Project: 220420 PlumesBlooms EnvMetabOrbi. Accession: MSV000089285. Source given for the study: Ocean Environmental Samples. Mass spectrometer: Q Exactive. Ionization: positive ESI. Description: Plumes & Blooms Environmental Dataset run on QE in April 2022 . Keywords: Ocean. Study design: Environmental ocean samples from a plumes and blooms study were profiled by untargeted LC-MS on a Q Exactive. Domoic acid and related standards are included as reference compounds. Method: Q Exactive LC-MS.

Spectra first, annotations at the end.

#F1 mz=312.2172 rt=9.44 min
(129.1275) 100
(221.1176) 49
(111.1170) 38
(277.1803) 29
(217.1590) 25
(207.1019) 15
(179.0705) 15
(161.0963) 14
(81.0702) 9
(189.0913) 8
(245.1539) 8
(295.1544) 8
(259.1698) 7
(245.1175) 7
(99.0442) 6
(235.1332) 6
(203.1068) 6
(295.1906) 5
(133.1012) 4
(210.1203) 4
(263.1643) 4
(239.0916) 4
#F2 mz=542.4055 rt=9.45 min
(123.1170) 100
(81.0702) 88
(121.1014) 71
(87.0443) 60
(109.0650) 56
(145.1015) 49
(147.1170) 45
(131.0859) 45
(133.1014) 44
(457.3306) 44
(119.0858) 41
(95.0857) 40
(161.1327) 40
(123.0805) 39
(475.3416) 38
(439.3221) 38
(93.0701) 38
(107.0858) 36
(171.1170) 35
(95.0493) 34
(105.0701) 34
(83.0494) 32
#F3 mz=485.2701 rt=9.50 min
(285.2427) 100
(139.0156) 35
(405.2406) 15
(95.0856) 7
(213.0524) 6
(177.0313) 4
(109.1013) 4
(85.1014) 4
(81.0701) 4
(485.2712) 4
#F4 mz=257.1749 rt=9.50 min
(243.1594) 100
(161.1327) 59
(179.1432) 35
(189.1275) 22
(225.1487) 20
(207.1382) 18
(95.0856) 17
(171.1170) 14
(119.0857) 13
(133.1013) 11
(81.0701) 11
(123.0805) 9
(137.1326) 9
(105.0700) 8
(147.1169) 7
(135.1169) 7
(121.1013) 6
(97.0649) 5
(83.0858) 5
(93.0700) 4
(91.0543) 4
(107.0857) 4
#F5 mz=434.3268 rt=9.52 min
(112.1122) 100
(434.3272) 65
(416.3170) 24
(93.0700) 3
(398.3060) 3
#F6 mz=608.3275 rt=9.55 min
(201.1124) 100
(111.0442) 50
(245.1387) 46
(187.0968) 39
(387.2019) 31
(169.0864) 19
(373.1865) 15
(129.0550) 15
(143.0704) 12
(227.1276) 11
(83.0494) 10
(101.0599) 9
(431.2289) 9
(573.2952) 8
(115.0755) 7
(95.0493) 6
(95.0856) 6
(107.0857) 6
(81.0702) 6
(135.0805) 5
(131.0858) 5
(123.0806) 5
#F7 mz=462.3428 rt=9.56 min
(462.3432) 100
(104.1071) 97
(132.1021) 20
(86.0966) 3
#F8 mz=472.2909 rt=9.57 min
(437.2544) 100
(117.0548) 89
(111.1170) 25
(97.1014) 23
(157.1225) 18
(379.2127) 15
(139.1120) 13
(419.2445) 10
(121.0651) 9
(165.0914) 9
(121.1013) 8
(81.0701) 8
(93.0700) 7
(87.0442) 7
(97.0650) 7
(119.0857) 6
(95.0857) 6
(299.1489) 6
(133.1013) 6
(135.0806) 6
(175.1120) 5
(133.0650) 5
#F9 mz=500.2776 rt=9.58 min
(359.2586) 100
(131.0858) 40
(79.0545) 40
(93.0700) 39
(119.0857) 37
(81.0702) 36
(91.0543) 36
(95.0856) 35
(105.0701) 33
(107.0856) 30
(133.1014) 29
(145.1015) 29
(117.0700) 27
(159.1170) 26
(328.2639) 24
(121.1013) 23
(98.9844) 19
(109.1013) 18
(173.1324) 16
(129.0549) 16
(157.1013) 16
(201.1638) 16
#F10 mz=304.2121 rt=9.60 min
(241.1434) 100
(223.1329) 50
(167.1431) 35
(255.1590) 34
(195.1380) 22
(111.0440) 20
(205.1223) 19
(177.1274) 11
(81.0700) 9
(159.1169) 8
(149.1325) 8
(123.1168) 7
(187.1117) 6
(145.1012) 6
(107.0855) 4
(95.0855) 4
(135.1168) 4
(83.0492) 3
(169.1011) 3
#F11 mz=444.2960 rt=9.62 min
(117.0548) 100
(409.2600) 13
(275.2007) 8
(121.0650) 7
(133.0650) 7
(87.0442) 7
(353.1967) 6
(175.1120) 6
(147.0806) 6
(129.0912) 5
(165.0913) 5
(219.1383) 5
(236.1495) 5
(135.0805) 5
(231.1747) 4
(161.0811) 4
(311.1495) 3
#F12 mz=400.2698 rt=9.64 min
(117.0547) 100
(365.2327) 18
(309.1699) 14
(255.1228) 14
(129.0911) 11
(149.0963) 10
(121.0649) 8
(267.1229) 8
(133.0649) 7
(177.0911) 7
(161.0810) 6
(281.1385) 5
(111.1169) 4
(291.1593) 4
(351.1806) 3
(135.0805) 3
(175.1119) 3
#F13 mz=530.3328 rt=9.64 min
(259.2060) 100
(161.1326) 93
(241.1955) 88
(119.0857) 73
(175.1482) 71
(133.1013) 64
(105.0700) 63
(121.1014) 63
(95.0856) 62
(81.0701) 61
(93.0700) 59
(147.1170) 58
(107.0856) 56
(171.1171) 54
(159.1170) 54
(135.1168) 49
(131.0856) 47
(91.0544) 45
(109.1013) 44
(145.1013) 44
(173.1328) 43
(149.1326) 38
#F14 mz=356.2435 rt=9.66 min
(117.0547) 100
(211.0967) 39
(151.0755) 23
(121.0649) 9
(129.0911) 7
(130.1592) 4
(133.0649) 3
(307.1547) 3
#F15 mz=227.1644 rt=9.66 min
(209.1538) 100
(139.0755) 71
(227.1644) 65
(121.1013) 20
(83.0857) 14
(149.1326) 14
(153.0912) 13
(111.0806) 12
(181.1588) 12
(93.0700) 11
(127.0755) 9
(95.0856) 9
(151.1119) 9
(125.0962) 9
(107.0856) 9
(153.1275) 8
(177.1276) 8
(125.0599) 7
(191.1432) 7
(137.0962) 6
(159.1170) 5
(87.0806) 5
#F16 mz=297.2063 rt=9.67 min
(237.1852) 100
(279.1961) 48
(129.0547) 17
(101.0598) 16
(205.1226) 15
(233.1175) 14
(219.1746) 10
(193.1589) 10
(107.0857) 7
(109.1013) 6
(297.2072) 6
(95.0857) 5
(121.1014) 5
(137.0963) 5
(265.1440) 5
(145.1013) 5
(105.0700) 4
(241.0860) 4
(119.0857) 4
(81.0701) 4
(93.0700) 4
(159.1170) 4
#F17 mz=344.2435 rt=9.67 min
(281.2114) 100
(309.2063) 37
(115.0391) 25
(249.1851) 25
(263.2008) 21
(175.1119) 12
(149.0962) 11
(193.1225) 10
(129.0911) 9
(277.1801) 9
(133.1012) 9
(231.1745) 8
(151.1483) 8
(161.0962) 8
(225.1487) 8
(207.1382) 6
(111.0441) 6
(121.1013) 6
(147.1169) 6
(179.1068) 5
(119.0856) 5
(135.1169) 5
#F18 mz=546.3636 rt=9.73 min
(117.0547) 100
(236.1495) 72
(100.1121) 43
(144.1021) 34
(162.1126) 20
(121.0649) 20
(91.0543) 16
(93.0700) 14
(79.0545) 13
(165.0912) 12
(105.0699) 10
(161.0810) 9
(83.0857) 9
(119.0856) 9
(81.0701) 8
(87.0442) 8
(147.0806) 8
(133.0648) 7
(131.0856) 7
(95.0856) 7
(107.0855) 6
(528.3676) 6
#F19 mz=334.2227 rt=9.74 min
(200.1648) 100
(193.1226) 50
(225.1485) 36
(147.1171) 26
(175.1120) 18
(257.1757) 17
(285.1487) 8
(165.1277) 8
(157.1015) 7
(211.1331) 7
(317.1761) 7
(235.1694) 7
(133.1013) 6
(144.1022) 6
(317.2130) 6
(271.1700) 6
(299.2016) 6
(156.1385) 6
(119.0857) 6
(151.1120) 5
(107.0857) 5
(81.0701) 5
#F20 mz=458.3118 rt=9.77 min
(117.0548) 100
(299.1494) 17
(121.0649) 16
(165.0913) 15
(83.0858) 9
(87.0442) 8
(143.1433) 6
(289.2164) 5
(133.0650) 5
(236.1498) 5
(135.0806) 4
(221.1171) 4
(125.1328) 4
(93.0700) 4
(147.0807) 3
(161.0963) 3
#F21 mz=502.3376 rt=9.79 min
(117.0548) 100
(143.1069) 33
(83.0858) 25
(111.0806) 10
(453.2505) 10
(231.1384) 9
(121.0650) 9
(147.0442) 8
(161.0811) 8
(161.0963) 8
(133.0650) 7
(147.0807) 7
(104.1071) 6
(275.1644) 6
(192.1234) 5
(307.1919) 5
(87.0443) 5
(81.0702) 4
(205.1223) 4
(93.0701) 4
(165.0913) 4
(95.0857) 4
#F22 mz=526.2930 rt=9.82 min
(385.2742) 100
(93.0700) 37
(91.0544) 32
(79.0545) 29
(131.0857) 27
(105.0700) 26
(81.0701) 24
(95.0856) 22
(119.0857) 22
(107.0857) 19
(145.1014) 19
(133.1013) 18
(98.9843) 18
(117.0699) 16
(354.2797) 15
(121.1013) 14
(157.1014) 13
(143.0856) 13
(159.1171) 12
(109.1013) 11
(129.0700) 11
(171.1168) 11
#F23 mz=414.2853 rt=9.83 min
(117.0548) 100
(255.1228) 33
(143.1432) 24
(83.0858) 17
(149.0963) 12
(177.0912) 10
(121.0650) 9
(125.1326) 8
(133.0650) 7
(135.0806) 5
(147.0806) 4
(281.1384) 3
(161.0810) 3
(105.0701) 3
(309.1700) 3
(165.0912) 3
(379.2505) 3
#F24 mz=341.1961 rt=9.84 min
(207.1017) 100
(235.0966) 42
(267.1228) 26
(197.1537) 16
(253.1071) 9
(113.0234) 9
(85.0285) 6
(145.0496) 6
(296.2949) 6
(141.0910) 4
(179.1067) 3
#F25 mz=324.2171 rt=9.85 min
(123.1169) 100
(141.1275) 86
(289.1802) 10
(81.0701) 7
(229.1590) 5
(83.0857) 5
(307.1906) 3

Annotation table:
F1 (312.2172): Likely formula C17H26O4 ([M+NH4]+, ion C17H30NO4+).
F2 (542.4055): Likely formula C30H52O7 ([M+NH4]+, ion C30H56NO7+).
Structure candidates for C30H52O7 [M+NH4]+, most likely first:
- Cubensic acid, CCC(C)CC(C=C(C)C(O)C(C)C=CC(O)C(C)C=CC(O)C(C)C=C(C)C(O)C(C)C(=O)O)CO: 13%
- other: 87%
F3 (485.2701): No annotation.
F4 (257.1749): Fragments: 243.1594 C13H23O4+, 225.1487 C13H21O3+, 207.1382 C13H19O2+, 189.1275 C13H17O+, 179.1432 C12H19O+, 161.1327 C12H17+. The ion is C14H25O4+.
F5 (434.3268): The ion is C26H44NO4+. Likely class: Steroids and steroid derivatives.
F6 (608.3275): Assigned ions: 245.1387 C12H21O5+, 201.1124 C10H17O4+, 187.0968 C9H15O4+, 111.0442 C6H7O2+. Likely formula C28H46O13 ([M+NH4]+, ion C28H50NO13+).
F7 (462.3428): The ion is C24H48NO7+.
F8 (472.2909): Main product ions: 437.2544 C24H37O7+, 117.0548 C5H9O3+, 111.1170 C8H15+. Likely formula C24H38O8 ([M+NH4]+, ion C24H42NO8+).
F9 (500.2776): [M+H]+ of LPE 20:5, C25H42NO7P (rule-based lipid annotation). Double-bond position and branching are not determined.
F10 (304.2121): The ion is C15H30NO5+.
F11 (444.2960): Likely formula C23H38O7 ([M+NH4]+, ion C23H42NO7+).
F12 (400.2698): Fragment formulas: 365.2327 C21H33O5+, 255.1228 C13H19O5+, 117.0547 C5H9O3+. Likely formula C21H34O6 ([M+NH4]+, ion C21H38NO6+).
F13 (530.3328): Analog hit: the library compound | C=C1C(OC2OC(CO)C(O)C(O)C2O)CC2C(C)(C)C(O)CCC2(C)C1CCC(C)=CCO | [M+NH4]+ | delta +27.9949 | +CO. (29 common, 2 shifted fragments) So [M+NH4]+ of C27H44O9. Treat the relationship as a lead only.
F14 (356.2435): Fragments: 211.0967 C11H15O4+, 151.0755 C9H11O2+, 121.0649 C8H9O+, 117.0547 C5H9O3+. Likely formula C19H30O5 ([M+NH4]+, ion C19H34NO5+). Likely class: Benzene and substituted derivatives.
F15 (227.1644): Fragments: 209.1538 C13H21O2+, 139.0755 C8H11O2+, 121.1013 C9H13+. The ion is C13H23O3+.
F16 (297.2063): Tentative composition C17H29O4+.
F17 (344.2435): Peaks explained: 309.2063 C18H29O4+, 281.2114 C17H29O3+, 115.0391 C5H7O3+. The ion is C18H34NO5+.
F18 (546.3636): The ion is C28H52NO9+.
F19 (334.2227): Peaks explained: 225.1485 C13H21O3+, 200.1648 C11H22NO2+, 175.1120 C12H15O+, 147.1171 C11H15+. The ion is C16H32NO6+.
F20 (458.3118): Likely formula C24H40O7 ([M+NH4]+, ion C24H44NO7+).
F21 (502.3376): Likely formula C26H44O8 ([M+NH4]+, ion C26H48NO8+).
F22 (526.2930): Peaks explained: 385.2742 C25H37O3+, 131.0857 C10H11+, 105.0700 C8H9+, 93.0700 C7H9+, 91.0544 C7H7+, 79.0545 C6H7+. lysophosphatidylethanolamine; LPE 22:6; C27H44NO7P; [M+H]+.
F23 (414.2853): Likely formula C22H36O6 ([M+NH4]+, ion C22H40NO6+).
F24 (341.1961): Likely formula C18H28O6 ([M+H]+, ion C18H29O6+).
F25 (324.2171): Assigned ions: 289.1802 C18H25O3+, 141.1275 C9H17O+, 123.1169 C9H15+. The ion is C18H30NO4+. Likely class: Benzene and substituted derivatives.
